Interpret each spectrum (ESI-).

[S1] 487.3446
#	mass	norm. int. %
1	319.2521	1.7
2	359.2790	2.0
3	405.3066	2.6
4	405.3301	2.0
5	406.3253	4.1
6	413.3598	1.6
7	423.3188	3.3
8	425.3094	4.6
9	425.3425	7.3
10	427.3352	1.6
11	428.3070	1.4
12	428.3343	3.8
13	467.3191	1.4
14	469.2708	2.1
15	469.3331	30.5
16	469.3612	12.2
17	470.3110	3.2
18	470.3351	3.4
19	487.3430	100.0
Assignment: The ion is C30H47O5-. Eluted at 1.0 min. Collision energy 20.
Annotated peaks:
  487.3430 precursor
  469.3331 C30H45O4- (H2O lost)
  425.3425 C29H45O2- (CH2O3 lost)
  425.3094 C28H41O3- (C2H6O2 lost)
  319.2521 C17H35O5- (C13H12 lost)

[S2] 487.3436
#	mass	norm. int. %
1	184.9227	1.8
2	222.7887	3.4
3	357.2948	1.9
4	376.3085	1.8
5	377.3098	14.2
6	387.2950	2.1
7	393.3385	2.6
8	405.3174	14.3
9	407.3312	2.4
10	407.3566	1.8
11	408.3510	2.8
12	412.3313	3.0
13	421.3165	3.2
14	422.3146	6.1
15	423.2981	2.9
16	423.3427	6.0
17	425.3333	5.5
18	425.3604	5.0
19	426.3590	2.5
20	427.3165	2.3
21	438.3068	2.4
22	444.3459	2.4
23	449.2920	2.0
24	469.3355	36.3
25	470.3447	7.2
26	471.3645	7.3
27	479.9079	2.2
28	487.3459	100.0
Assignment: The ion is C30H47O5-. Eluted at 1.0 min. Collision energy 20.
Annotated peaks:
  487.3459 precursor
  469.3355 C30H45O4- (H2O lost)
  421.3165 C29H41O2- (CH6O3 lost)
  407.3312 C29H43O- (CH4O4 lost)
  405.3174 C29H41O- (CH6O4 lost)
  387.2950 C25H39O3- (C5H8O2 lost)
  377.3098 C24H41O3- (C6H6O2 lost)

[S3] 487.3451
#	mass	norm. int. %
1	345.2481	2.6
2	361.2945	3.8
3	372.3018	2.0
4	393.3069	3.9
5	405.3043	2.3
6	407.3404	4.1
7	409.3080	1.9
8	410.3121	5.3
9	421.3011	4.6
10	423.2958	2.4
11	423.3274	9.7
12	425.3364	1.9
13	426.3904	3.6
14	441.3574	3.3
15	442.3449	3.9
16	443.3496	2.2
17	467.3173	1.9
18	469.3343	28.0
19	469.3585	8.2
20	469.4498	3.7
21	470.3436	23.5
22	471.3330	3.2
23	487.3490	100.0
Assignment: The ion is C30H47O5-. Class: Prenol lipids. Eluted at 1.1 min. Collision energy 20.
Annotated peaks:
  487.3490 precursor
  469.3343 C30H45O4- (H2O lost)
  443.3496 C29H47O3- (CO2 lost)
  423.3274 C29H43O2- (CH2O2 + H2O lost)
  423.2958 C28H39O3- (C2H8O2 lost)
  421.3011 C25H41O5- (C5H6 lost)
  409.3080 C28H41O2- (C2H6O3 lost)
  405.3043 C25H41O4- (C5H6O lost)

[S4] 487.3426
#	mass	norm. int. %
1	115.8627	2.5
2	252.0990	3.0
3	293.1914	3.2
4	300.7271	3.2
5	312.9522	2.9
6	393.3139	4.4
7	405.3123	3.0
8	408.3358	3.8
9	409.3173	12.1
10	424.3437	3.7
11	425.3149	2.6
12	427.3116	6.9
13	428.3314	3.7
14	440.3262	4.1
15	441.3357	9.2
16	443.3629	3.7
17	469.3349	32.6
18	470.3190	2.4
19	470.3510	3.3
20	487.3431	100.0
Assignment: The ion is C30H47O5-. Eluted at 1.1 min. Collision energy 20.
Annotated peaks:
  487.3431 precursor
  469.3349 C30H45O4- (H2O lost)
  441.3357 C29H45O3- (CH2O2 lost)
  405.3123 C29H41O- (CH6O4 lost)
  393.3139 C28H41O- (C2H6O4 lost)

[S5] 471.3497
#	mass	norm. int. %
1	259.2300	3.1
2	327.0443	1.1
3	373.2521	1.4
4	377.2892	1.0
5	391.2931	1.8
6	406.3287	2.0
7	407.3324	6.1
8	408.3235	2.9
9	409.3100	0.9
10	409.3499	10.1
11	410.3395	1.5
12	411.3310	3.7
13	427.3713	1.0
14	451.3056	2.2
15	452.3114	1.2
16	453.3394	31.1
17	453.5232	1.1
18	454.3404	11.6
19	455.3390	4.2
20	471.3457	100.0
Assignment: The ion is C30H47O4-. Eluted at 1.4 min. Collision energy 20.
Annotated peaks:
  471.3457 precursor
  453.3394 C30H45O3- (H2O lost)
  411.3310 C28H43O2- (C2H4O2 lost)
  409.3499 C29H45O- (CH2O3 lost)
  407.3324 C29H43O- (CH2O2 + H2O lost)
  373.2521 C27H33O- (C3H14O3 lost)
  259.2300 C15H31O3-

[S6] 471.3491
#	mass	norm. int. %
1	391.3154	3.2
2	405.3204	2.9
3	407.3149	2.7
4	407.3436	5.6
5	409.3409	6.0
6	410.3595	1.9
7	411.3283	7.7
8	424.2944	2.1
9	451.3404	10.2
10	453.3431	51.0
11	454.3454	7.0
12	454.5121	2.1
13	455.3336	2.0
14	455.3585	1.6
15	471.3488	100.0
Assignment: The ion is C30H47O4-. Eluted at 1.4 min. Collision energy 20.
Annotated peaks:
  471.3488 precursor
  453.3431 C30H45O3- (H2O lost)
  411.3283 C28H43O2- (C2H4O2 lost)
  407.3149 C25H43O4- (C5H4 lost)
  405.3204 C29H41O- (CH6O3 lost)

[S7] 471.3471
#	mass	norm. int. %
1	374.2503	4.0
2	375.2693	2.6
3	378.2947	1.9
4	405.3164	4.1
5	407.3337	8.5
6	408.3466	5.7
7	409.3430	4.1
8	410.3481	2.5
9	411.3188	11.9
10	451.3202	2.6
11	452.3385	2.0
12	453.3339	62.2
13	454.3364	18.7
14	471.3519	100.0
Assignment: The ion is C30H47O4-. Eluted at 1.4 min. Collision energy 20.
Annotated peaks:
  471.3519 precursor
  453.3339 C30H45O3- (H2O lost)
  407.3337 C29H43O- (CH2O2 + H2O lost)
  405.3164 C29H41O- (CH6O3 lost)
  375.2693 C27H35O- (C3H12O3 lost)

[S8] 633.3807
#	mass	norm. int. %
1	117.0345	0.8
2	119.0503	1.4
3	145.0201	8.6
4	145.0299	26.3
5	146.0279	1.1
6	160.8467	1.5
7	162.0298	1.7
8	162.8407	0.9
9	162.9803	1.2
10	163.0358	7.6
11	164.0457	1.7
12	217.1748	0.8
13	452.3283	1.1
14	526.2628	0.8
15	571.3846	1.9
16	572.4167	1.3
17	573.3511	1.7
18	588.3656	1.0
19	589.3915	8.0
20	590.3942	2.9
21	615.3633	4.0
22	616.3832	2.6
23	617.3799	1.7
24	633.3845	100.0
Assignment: The ion is C39H53O7-. Eluted at 1.5 min. Collision energy 20.
Annotated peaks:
  633.3845 precursor
  615.3633 C39H51O6- (H2O lost)
  589.3915 C38H53O5- (CO2 lost)
  571.3846 C38H51O4- (CH2O3 lost)
  145.0299 C9H5O2-
  119.0503 C8H7O-

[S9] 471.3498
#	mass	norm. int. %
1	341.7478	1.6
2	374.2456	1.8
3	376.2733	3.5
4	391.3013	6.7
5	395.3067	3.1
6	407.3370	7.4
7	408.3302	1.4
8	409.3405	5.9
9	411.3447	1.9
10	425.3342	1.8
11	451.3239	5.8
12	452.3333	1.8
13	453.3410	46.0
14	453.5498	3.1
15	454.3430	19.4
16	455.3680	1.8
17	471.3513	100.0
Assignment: The ion is C30H47O4-. Eluted at 1.5 min. Collision energy 20.
Annotated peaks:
  471.3513 precursor
  453.3410 C30H45O3- (H2O lost)
  407.3370 C29H43O- (CH2O2 + H2O lost)
  391.3013 C28H39O- (C2H8O3 lost)

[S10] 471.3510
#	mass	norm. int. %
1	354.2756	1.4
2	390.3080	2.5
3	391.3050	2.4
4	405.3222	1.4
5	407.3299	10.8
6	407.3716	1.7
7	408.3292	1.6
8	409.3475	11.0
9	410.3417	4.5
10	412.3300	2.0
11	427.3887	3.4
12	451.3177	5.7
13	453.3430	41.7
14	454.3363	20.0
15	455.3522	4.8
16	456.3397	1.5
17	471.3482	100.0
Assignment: The ion is C30H47O4-. Eluted at 1.5 min. Collision energy 20.
Annotated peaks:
  471.3482 precursor
  453.3430 C30H45O3- (H2O lost)
  409.3475 C29H45O- (CH2O3 lost)
  407.3299 C29H43O- (CH2O2 + H2O lost)
  391.3050 C28H39O- (C2H8O3 lost)

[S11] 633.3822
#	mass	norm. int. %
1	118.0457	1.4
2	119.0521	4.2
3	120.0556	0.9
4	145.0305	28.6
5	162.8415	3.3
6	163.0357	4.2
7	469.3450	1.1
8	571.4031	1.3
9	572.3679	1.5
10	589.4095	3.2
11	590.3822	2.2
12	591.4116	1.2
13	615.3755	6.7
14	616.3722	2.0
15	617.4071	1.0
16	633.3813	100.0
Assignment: The ion is C39H53O7-. Eluted at 1.5 min. Collision energy 20.
Annotated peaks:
  633.3813 precursor
  615.3755 C39H51O6- (H2O lost)
  145.0305 C9H5O2-
  119.0521 C8H7O-

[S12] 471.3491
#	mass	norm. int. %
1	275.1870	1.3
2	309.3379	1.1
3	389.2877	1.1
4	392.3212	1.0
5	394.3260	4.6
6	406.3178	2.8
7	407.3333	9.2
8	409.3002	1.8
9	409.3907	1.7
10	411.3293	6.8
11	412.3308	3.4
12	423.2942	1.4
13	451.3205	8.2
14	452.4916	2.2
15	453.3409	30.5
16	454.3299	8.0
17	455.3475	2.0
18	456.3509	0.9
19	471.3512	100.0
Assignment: The ion is C30H47O4-. Eluted at 1.5 min. Collision energy 20.
Annotated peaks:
  471.3512 precursor
  453.3409 C30H45O3- (H2O lost)
  423.2942 C28H39O3- (C2H8O lost)
  411.3293 C28H43O2- (C2H4O2 lost)
  407.3333 C29H43O- (CH2O2 + H2O lost)

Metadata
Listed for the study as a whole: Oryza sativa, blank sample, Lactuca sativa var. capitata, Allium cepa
MS platform: Waters Xevo G2 Q-Tof
Run details: organism: Diospyros kaki; tissue: pericarp
Project: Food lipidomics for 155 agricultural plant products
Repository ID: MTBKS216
